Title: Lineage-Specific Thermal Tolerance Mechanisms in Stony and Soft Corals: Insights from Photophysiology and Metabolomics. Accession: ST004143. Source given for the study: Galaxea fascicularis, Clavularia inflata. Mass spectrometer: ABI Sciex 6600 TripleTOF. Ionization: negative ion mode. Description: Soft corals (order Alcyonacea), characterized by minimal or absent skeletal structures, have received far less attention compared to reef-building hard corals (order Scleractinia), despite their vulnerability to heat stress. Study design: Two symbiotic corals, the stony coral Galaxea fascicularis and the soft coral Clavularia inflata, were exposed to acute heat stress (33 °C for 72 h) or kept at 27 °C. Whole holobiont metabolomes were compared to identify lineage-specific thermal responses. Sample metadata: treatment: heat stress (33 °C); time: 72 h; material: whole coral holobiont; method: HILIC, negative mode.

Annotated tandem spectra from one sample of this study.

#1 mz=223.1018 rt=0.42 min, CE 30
79.958 4
96.960 100 HO4S-
223.101 12 C9H19O4S- (precursor)
Interpretation: Likely formula C9H20O4S ([M-H]-, ion C9H19O4S-). Class: Organic sulfuric acids and derivatives. (p = 0.99).
Chance of each structure for C9H20O4S [M-H]-: Monononyl sulfate, CCCCCCCCCOS(=O)(=O)O: 11%; 7-methyloctyl hydrogen sulfate, CC(C)CCCCCCOS(=O)(=O)O: 3%; 3-methyloctyl hydrogen sulfate, CCCCCC(C)CCOS(=O)(=O)O: 3%; none of these: 83%

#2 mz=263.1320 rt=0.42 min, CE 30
79.958 6
96.960 100 HO4S-
263.130 19 C12H23O4S- (precursor)
Interpretation: The ion is C12H23O4S-. This ion alone may not settle the call. (p = 0.91)

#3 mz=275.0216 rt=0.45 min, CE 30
74.001 14
79.957 6
89.024 27 C3H5O3-
96.959 4 HO4S-
107.050 8 C7H7O-
135.045 11 C8H7O2-
163.042 4
195.065 100 C10H11O4- (loss of SO3)
214.999 3
Interpretation: Likely formula C10H12O7S ([M-H]-, ion C10H11O7S-). (p = 0.99).
Chance of each structure for C10H12O7S [M-H]-: COC(=O)C(O)Cc1ccc(OS(=O)(=O)O)cc1 (in silico): 16%; none of these: 84%

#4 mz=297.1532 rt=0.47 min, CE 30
183.012 17 C8H7O3S-
184.019 5
197.028 1
297.153 100 C16H25O3S- (precursor)
Interpretation: Likely formula C16H26O3S ([M-H]-, ion C16H25O3S-). Class: Benzene and substituted derivatives. (p = 1.00).
Chance of each structure for C16H26O3S [M-H]-: 4-decan-3-ylbenzenesulfonic acid, CCCCCCCC(CC)c1ccc(S(=O)(=O)O)cc1: 19%; 4-decan-2-ylbenzenesulfonic acid, CCCCCCCCC(C)c1ccc(S(=O)(=O)O)cc1: 7%; 4-decylbenzenesulfonic acid, CCCCCCCCCCc1ccc(S(=O)(=O)O)cc1: 5%; 4-decan-5-ylbenzenesulfonic acid, CCCCCC(CCCC)c1ccc(S(=O)(=O)O)cc1: 4%; C10-LAS, CCCCCCC(CCC)c1ccc(S(=O)(=O)O)cc1: 4%; none of these: 61%

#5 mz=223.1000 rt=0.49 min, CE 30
79.959 5
96.960 100 HO4S-
Interpretation: Likely formula C9H20O4S ([M-H]-, ion C9H19O4S-). Class: Organic sulfuric acids and derivatives. (p = 0.99).
Chance of each structure for C9H20O4S [M-H]-: Monononyl sulfate, CCCCCCCCCOS(=O)(=O)O: 11%; 7-methyloctyl hydrogen sulfate, CC(C)CCCCCCOS(=O)(=O)O: 3%; 3-methyloctyl hydrogen sulfate, CCCCCC(C)CCOS(=O)(=O)O: 3%; none of these: 83%

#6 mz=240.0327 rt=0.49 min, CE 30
96.959 100 HO4S-
Interpretation: Likely formula C10H11NO4S ([M-H]-, ion C10H10NO4S-). Class: Indoles and derivatives. (p = 1.00).
Chance of each structure for C10H11NO4S [M-H]-: O=S(=O)(O)OCCc1c[nH]c2ccccc12 (in silico): 11%; O=S(=O)(O)OCCc1cc2ccccc2[nH]1 (in silico): 5%; none of these: 84%

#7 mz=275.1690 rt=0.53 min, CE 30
79.958 100
80.966 22 HO3S-
275.170 51 C14H27O3S- (precursor)
Interpretation: Likely formula C14H28O3S ([M-H]-, ion C14H27O3S-). Class: Organic sulfonic acids and derivatives. (p = 1.00).
Chance of each structure for C14H28O3S [M-H]-: tetradec-1-ene-1-sulfonic acid, CCCCCCCCCCCCC=CS(=O)(=O)O: 44%; none of these: 56%

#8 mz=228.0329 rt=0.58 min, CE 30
52.020 4 C3H2N-
60.976 58 CHOS-
65.999 28 C3NO-
72.975 76 C2HOS-
81.976 4
83.991 14 C3H2NS-
90.035 9 C6H4N-
98.006 25 C4H4NS-
107.990 4
113.006 3
114.985 5 C4H3O2S-
126.002 100 C5H4NOS-
134.024 9 C7H4NO2- (loss of C2H6O2S)
140.018 11 C6H6NOS- (loss of C3H4O3)
150.000 7
168.009 4
Interpretation: Likely formula C9H11NO4S ([M-H]-, ion C9H10NO4S-). (p = 0.89)

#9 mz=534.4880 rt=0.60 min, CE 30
235.205 12 C16H27O-
237.222 10 C16H29O-
254.248 12 C16H32NO-
255.233 10 C16H31O2-
261.221 9 C18H29O-
266.247 2
280.264 45 C18H34NO-
296.258 10 C18H34NO2-
486.462 6 C33H60NO- (loss of CH4O2)
502.462 10 C33H60NO2- (loss of CH4O)
504.477 19 C33H62NO2- (loss of CH2O)
534.488 100 C34H64NO3- (precursor)
Interpretation: The ion is C34H64NO3-. Class: Sphingolipids. (p = 1.00)

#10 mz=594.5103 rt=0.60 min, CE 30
59.014 4
280.262 4 C18H34NO-
534.489 100 C34H64NO3- (loss of C2H4O2)
Interpretation: The ion is C36H68NO5-. (p = 1.00)

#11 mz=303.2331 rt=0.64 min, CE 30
41.004 3
59.014 71 C2H3O2-
71.014 4 C3H3O2-
83.050 7 C5H7O-
177.162 5
205.196 4 C15H25- (loss of C5H6O2)
229.192 2
231.210 11 C17H27- (loss of C3H4O2)
259.241 15 C19H31- (loss of CO2)
285.219 6 C20H29O- (loss of H2O)
301.215 2
303.233 100 C20H31O2- (precursor)
Interpretation: [M-H]- of C20H32O2. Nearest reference: FA 20:4; the fit is partial. Compound class: fatty acid.

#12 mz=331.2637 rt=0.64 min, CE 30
59.014 9 C2H3O2-
61.989 1
71.014 1 C3H3O2-
83.050 1 C5H7O-
181.123 1 C11H17O2-
233.225 1 C17H29- (loss of C5H6O2)
259.240 1
287.272 5 C21H35- (loss of CO2)
313.252 3 C22H33O- (loss of H2O)
329.250 1
331.264 100 C22H35O2- (precursor)
Interpretation: The ion is C22H35O2-. Class: Fatty Acyls. (p = 1.00)
